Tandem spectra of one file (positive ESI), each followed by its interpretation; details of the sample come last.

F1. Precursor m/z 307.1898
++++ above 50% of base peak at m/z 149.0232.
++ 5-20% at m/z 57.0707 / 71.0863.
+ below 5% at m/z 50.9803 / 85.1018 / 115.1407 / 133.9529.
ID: Ion C18H27O4+, likely [M+H]+ of C18H26O4; structure open. Likely class: Benzene and substituted derivatives. Confidence 0.99. Observed at 2728 s.
Peaks:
  57.0707 C4H9+
  71.0863 C5H11+
  85.1018 C6H13+
  149.0232 C8H5O3+ loss of C10H22O

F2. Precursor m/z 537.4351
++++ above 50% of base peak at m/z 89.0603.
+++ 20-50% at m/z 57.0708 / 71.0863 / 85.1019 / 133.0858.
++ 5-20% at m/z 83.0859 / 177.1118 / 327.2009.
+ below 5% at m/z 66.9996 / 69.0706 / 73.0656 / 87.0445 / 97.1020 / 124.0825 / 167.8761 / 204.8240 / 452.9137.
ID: Ion C29H61O8+, likely [M+H]+ of C29H60O8; structure open. Likely class: Organooxygen compounds. Confidence 0.99. Observed at 2730 s.
Peaks:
  57.0708 C4H9+
  71.0863 C5H11+
  83.0859 C6H11+
  85.1019 C6H13+
  87.0445 C4H7O2+
  97.1020 C7H13+
Ranked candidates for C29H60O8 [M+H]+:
  CCCCCCCCCCCCCCCOCCOCCOCCOCCOCCOCCOCCO (0.47)
  CC(C)CCCC(C)CCCC(C)CCOCCOCCOCCOCCOCCOCCOCCO (0.04)
  none of these (0.49)

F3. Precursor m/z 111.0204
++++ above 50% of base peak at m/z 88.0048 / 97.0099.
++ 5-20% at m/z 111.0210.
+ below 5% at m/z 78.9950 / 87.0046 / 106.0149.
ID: Unassigned. Observed at 2739 s.

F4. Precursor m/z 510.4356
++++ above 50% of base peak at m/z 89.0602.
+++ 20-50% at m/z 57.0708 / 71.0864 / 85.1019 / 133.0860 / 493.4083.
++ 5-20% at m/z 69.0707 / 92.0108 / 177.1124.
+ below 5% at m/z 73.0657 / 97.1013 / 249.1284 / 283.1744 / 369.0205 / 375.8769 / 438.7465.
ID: Ion C27H60NO7+, likely [M+NH4]+ of C27H56O7; structure open. Confidence 0.98. Observed at 2745 s.
Peaks:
  57.0708 C4H9+
  69.0707 C5H9+
  71.0864 C5H11+
  73.0657 C4H9O+
  85.1019 C6H13+
  97.1013 C7H13+
Ranked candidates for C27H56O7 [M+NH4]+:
  CCCCCCCCCCCCCCCOCCOCCOCCOCCOCCOCCO (0.57)
  none of these (0.43)

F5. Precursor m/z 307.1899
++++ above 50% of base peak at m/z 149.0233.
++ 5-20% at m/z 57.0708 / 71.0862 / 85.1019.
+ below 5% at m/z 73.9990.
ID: Ion C18H27O4+, likely [M+H]+ of C18H26O4; structure open. Likely class: Benzene and substituted derivatives. Confidence 0.99. Observed at 2758 s.
Peaks:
  57.0708 C4H9+
  71.0862 C5H11+
  85.1019 C6H13+
  149.0233 C8H5O3+ loss of C10H22O

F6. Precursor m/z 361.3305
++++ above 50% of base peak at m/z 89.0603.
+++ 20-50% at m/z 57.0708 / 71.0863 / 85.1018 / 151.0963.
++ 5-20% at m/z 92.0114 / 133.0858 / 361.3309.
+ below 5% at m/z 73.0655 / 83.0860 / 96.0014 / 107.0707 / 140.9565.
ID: Ion C21H45O4+, likely [M+H]+ of C21H44O4; structure open. Confidence 0.99. Observed at 2764 s.
Peaks:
  57.0708 C4H9+
  71.0863 C5H11+
  85.1018 C6H13+
  107.0707 C4H11O3+
  151.0963 C6H15O4+
  361.3309 C21H45O4+ precursor
Ranked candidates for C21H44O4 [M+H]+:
  2-[2-(2-pentadecoxyethoxy)ethoxy]ethanol, CCCCCCCCCCCCCCCOCCOCCOCCO (0.60)
  none of these (0.40)

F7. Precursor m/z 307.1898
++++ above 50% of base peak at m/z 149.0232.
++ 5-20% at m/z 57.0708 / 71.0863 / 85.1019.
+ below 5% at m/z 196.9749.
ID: Ion C18H27O4+, likely [M+H]+ of C18H26O4; structure open. Confidence 0.99. Observed at 2772 s.
Peaks:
  57.0708 C4H9+
  71.0863 C5H11+
  85.1019 C6H13+
  149.0232 C8H5O3+ loss of C10H22O

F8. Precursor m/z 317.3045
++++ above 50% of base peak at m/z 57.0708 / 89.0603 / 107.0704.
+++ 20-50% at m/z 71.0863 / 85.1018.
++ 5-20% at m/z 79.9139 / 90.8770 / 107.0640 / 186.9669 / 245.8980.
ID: Ion C19H41O3+, likely [M+H]+ of C19H40O3; structure open. Confidence 0.95. Observed at 2773 s.
Peaks:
  57.0708 C4H9+
  71.0863 C5H11+
  85.1018 C6H13+
  107.0704 C4H11O3+
Ranked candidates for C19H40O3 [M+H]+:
  2-(2-pentadecoxyethoxy)ethanol, CCCCCCCCCCCCCCCOCCOCCO (0.25)
  CC(C)CCCCCCCCCCCCOCCOCCO (in silico) (0.04)
  2-[2-(3,7,11-trimethyldodecoxy)ethoxy]ethanol, CC(C)CCCC(C)CCCC(C)CCOCCOCCO (0.03)
  none of these (0.68)

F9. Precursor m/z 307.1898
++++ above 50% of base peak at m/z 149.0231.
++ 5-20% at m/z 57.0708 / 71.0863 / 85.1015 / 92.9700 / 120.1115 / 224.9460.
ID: Ion C18H27O4+, likely [M+H]+ of C18H26O4; structure open. Likely class: Benzene and substituted derivatives. Confidence 0.99. Observed at 2795 s.
Peaks:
  57.0708 C4H9+
  71.0863 C5H11+
  85.1015 C6H13+
  149.0231 C8H5O3+ loss of C10H22O

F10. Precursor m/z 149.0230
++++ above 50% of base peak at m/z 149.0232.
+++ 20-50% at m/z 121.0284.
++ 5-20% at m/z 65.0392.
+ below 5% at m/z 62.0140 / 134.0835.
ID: Composition C8H5O3+; not identified further. Possibly formed in the source. Confidence 1.00. Observed at 2814 s.
Peaks:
  65.0392 C5H5+ loss of C3O3
  121.0284 C7H5O2+ loss of CO
  149.0232 C8H5O3+ precursor

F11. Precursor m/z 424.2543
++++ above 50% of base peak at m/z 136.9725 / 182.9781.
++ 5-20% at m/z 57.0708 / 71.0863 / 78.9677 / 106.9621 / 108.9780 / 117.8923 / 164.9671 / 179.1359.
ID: Ion C20H42NO4S2+, likely [M+NH4]+ of C20H38O4S2; structure open. Confidence 0.93. Observed at 2819 s.
Peaks:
  57.0708 C4H9+
  71.0863 C5H11+
  78.9677 CH3S2+
  106.9621 C2H3OS2+
  108.9780 C2H5OS2+
  136.9725 C3H5O2S2+
  164.9671 C4H5O3S2+
  182.9781 C4H7O4S2+
Ranked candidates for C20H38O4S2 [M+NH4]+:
  CCCCC(CC)COC(=O)CSSCC(=O)OCC(CC)CCCC (0.21)
  CC(C)CCCCCOC(=O)CSSCC(=O)OCCCCCC(C)C (0.07)
  octyl 2-[(2-octoxy-2-oxoethyl)disulfanyl]acetate, CCCCCCCCOC(=O)CSSCC(=O)OCCCCCCCC (0.04)
  CCCCCC(CC)OC(=O)CSSCC(=O)OC(CC)CCCCC (0.04)
  none of these (0.64)

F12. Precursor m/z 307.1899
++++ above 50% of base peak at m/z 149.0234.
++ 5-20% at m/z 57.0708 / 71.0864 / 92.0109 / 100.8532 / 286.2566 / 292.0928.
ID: Ion C18H27O4+, likely [M+H]+ of C18H26O4; structure open. Likely class: Benzene and substituted derivatives. Confidence 0.97. Observed at 2821 s.
Peaks:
  57.0708 C4H9+
  71.0864 C5H11+
  149.0234 C8H5O3+ loss of C10H22O

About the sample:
Acquired on: Q Exactive
Material: sewage sludge
Method: iterative inclusion list acquisition
Study: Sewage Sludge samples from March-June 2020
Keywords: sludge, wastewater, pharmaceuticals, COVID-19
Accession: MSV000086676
